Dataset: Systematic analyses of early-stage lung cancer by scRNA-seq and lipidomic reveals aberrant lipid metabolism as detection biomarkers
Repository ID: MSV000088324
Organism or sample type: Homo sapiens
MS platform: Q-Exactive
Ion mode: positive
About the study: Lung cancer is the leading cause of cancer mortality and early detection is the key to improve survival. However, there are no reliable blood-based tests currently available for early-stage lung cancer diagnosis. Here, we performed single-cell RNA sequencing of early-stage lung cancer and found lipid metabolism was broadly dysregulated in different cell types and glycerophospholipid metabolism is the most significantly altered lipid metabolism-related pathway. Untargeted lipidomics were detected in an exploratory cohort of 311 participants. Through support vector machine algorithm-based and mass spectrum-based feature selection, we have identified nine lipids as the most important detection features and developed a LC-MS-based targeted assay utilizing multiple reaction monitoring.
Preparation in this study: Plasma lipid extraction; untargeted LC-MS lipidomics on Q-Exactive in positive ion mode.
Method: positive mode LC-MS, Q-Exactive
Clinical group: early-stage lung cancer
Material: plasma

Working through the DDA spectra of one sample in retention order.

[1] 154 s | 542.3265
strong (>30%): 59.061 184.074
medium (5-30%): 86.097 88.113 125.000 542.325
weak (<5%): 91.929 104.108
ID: LPC 20:5, C28H48NO7P, [M+H]+; lysophosphatidylcholine by its class-specific fragments.
Fragment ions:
  542.325 precursor
  184.074 C5H15NO4P+
  125.000 C2H6O4P+
  104.108 C5H14NO+
  88.113 C5H14N+
  86.097 C5H12N+

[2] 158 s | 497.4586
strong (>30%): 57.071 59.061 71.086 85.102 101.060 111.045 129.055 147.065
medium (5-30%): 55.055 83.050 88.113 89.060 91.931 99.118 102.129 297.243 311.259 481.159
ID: Composition C31H61O4+; not identified further.
Fragment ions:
  311.259 C19H35O3+
  297.243 C18H33O3+
  147.065 C6H11O4+
  129.055 C6H9O3+
  111.045 C6H7O2+
  101.060 C5H9O2+
  99.118 C7H15+
  85.102 C6H13+
  83.050 C5H7O+
  71.086 C5H11+
  57.071 C4H9+
  55.055 C4H7+

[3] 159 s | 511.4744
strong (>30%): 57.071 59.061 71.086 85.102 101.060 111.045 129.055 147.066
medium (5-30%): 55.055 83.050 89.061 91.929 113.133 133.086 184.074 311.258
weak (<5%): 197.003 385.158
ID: Composition C32H63O4+; not identified further.
Fragment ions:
  311.258 C19H35O3+
  147.066 C6H11O4+
  129.055 C6H9O3+
  113.133 C8H17+
  111.045 C6H7O2+
  101.060 C5H9O2+
  85.102 C6H13+
  83.050 C5H7O+
  71.086 C5H11+
  57.071 C4H9+
  55.055 C4H7+

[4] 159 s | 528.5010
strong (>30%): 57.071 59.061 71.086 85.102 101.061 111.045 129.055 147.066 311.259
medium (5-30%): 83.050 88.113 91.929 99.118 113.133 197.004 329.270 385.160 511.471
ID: Composition C32H66NO4+; not identified further.
Fragment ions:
  329.270 C19H37O4+
  147.066 C6H11O4+
  129.055 C6H9O3+
  113.133 C8H17+
  111.045 C6H7O2+
  101.061 C5H9O2+
  99.118 C7H15+
  85.102 C6H13+
  83.050 C5H7O+
  71.086 C5H11+
  57.071 C4H9+

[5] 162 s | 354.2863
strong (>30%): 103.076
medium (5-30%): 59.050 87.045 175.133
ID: Likely formula C17H36O6 ([M+NH4]+, ion C17H40NO6+). Likely class: Organooxygen compounds.
Fragment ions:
  175.133 C9H19O3+
  103.076 C5H11O2+
  87.045 C4H7O2+
  59.050 C3H7O+
Candidates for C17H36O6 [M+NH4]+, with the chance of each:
  CCCCOCCOCCOCOCCOCCOCCCC (0.42)
  not listed (0.58)

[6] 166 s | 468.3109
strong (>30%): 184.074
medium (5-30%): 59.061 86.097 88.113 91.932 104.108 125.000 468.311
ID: [M+H]+ of LPC 14:0, C22H46NO7P (rule-based lipid annotation).
Fragment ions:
  468.311 precursor
  184.074 C5H15NO4P+
  125.000 C2H6O4P+
  104.108 C5H14NO+
  88.113 C5H14N+
  86.097 C5H12N+

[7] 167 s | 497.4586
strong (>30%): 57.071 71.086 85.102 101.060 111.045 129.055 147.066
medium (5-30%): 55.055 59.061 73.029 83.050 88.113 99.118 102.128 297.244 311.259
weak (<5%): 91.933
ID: Composition C31H61O4+; not identified further.
Fragment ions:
  311.259 C19H35O3+
  297.244 C18H33O3+
  147.066 C6H11O4+
  129.055 C6H9O3+
  111.045 C6H7O2+
  101.060 C5H9O2+
  99.118 C7H15+
  85.102 C6H13+
  83.050 C5H7O+
  73.029 C3H5O2+
  71.086 C5H11+
  57.071 C4H9+
  55.055 C4H7+

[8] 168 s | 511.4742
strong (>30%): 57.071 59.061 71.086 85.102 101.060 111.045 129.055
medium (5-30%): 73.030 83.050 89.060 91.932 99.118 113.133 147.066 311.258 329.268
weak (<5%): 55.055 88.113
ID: Composition C32H63O4+; not identified further. Likely class: Fatty Acyls.
Fragment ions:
  311.258 C19H35O3+
  147.066 C6H11O4+
  129.055 C6H9O3+
  113.133 C8H17+
  111.045 C6H7O2+
  101.060 C5H9O2+
  99.118 C7H15+
  85.102 C6H13+
  83.050 C5H7O+
  73.030 C3H5O2+
  71.086 C5H11+
  57.071 C4H9+
  55.055 C4H7+

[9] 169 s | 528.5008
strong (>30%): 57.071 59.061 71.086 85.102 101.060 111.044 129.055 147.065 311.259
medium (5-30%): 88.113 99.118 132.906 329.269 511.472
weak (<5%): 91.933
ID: Composition C32H66NO4+; not identified further.
Fragment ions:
  511.472 C32H63O4+
  329.269 C19H37O4+
  147.065 C6H11O4+
  129.055 C6H9O3+
  111.044 C6H7O2+
  101.060 C5H9O2+
  99.118 C7H15+
  85.102 C6H13+
  71.086 C5H11+
  57.071 C4H9+

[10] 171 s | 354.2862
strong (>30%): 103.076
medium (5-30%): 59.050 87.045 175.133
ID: Likely formula C17H36O6 ([M+NH4]+, ion C17H40NO6+).
Fragment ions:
  175.133 C9H19O3+
  103.076 C5H11O2+
  87.045 C4H7O2+
  59.050 C3H7O+
Candidates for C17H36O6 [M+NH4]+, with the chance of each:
  CCCCOCCOCCOCOCCOCCOCCCC (0.42)
  not listed (0.58)

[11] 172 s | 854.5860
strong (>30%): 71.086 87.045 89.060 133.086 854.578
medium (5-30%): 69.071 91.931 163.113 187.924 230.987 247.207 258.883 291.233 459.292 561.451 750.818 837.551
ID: Likely formula C43H80O15 ([M+NH4]+, ion C43H84NO15+).
Fragment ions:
  459.292 C31H39O3+
  291.233 C19H31O2+
  247.207 C17H27O+
  163.113 C11H15O+
  133.086 C6H13O3+
  89.060 C4H9O2+
  87.045 C4H7O2+
  71.086 C5H11+
  69.071 C5H9+
Candidates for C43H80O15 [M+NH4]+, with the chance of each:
  CCCCCCCCCc1ccc(OCCOCCOCCOCCOCCOCCOCCOCCOCCOCCOCCOCCOCCOCCO)cc1 (0.43)
  not listed (0.57)

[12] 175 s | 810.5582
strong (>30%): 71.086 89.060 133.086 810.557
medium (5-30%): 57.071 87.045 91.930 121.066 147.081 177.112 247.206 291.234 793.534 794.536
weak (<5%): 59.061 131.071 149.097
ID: Likely formula C41H76O14 ([M+NH4]+, ion C41H80NO14+). Likely class: Phenol ethers.
Fragment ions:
  810.557 precursor
  793.534 C41H77O14+
  291.234 C19H31O2+
  247.206 C17H27O+
  177.112 C8H17O4+
  149.097 C10H13O+
  147.081 C10H11O+
  133.086 C6H13O3+
  131.071 C6H11O3+
  121.066 C8H9O+
  89.060 C4H9O2+
  87.045 C4H7O2+
  71.086 C5H11+
  57.071 C4H9+
Candidates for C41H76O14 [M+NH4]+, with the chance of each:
  CCCCCCCCCc1ccc(OCCOCCOCCOCCOCCOCCOCCOCCOCCOCCOCCOCCOCCO)cc1 (0.46)
  CCCCCCC(C)(C)c1ccc(OCCOCCOCCOCCOCCOCCOCCOCCOCCOCCOCCOCCOCCO)cc1 (0.07)
  CCC(C)CCC(CC)c1ccc(OCCOCCOCCOCCOCCOCCOCCOCCOCCOCCOCCOCCOCCO)cc1 (0.05)
  CCCCCC(C)(CC)c1ccc(OCCOCCOCCOCCOCCOCCOCCOCCOCCOCCOCCOCCOCCO)cc1 (0.04)
  not listed (0.38)

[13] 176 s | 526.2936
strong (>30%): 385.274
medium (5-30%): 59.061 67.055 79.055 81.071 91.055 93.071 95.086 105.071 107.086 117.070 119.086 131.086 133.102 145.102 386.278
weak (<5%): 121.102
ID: lysophosphatidylethanolamine; LPE 22:6; C27H44NO7P; [M+H]+.
Fragment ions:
  145.102 C11H13+
  133.102 C10H13+
  131.086 C10H11+
  121.102 C9H13+
  119.086 C9H11+
  117.070 C9H9+
  107.086 C8H11+
  105.071 C8H9+
  95.086 C7H11+
  93.071 C7H9+
  91.055 C7H7+
  81.071 C6H9+
  79.055 C6H7+
  67.055 C5H7+

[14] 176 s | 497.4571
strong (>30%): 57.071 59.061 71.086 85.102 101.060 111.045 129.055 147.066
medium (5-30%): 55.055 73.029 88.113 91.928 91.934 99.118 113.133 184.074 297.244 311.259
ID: Composition C31H61O4+; not identified further.
Fragment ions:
  311.259 C19H35O3+
  297.244 C18H33O3+
  147.066 C6H11O4+
  129.055 C6H9O3+
  113.133 C8H17+
  111.045 C6H7O2+
  101.060 C5H9O2+
  99.118 C7H15+
  85.102 C6H13+
  73.029 C3H5O2+
  71.086 C5H11+
  57.071 C4H9+
  55.055 C4H7+

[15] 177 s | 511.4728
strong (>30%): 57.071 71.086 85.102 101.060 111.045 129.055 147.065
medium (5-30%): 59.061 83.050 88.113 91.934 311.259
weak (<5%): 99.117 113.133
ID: Composition C32H63O4+; not identified further.
Fragment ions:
  311.259 C19H35O3+
  147.065 C6H11O4+
  129.055 C6H9O3+
  113.133 C8H17+
  111.045 C6H7O2+
  101.060 C5H9O2+
  99.117 C7H15+
  85.102 C6H13+
  83.050 C5H7O+
  71.086 C5H11+
  57.071 C4H9+

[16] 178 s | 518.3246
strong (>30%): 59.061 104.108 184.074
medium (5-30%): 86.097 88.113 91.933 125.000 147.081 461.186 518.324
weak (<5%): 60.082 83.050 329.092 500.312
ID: Fragments are those of a lysophosphatidylcholine. Mass fits LPC 18:3, C26H48NO7P, as [M+H]+.
Fragment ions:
  518.324 precursor
  184.074 C5H15NO4P+
  147.081 C10H11O+
  125.000 C2H6O4P+
  104.108 C5H14NO+
  88.113 C5H14N+
  86.097 C5H12N+
  83.050 C5H7O+
  60.082 C3H10N+

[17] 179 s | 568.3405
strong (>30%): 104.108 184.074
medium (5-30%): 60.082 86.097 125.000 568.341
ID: Fragments are those of a lysophosphatidylcholine. Mass fits LPC 22:6, C30H50NO7P, as [M+H]+.
Fragment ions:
  568.341 precursor
  184.074 C5H15NO4P+
  125.000 C2H6O4P+
  104.108 C5H14NO+
  86.097 C5H12N+
  60.082 C3H10N+

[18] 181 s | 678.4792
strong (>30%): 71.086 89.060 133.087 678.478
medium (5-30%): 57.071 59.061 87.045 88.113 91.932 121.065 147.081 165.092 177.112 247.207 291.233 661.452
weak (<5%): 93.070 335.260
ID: Composition C35H68NO11+; not identified further.
Fragment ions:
  678.478 precursor
  661.452 C35H65O11+
  335.260 C21H35O3+
  291.233 C19H31O2+
  247.207 C17H27O+
  177.112 C8H17O4+
  165.092 C10H13O2+
  147.081 C10H11O+
  133.087 C6H13O3+
  121.065 C8H9O+
  93.070 C7H9+
  89.060 C4H9O2+
  87.045 C4H7O2+
  71.086 C5H11+
  57.071 C4H9+

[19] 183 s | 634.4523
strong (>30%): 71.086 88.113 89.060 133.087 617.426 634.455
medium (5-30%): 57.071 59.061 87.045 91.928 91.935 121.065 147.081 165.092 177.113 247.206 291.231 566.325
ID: Composition C33H64NO10+; not identified further.
Fragment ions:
  634.455 precursor
  617.426 C33H61O10+
  247.206 C17H27O+
  177.113 C8H17O4+
  165.092 C10H13O2+
  147.081 C10H11O+
  133.087 C6H13O3+
  121.065 C8H9O+
  89.060 C4H9O2+
  87.045 C4H7O2+
  71.086 C5H11+
  57.071 C4H9+

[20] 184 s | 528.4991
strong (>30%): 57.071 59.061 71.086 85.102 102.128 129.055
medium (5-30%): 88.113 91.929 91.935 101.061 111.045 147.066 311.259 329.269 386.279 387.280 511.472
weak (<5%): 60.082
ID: Composition C32H66NO4+; not identified further.
Fragment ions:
  511.472 C32H63O4+
  329.269 C19H37O4+
  147.066 C6H11O4+
  129.055 C6H9O3+
  111.045 C6H7O2+
  101.061 C5H9O2+
  85.102 C6H13+
  71.086 C5H11+
  57.071 C4H9+
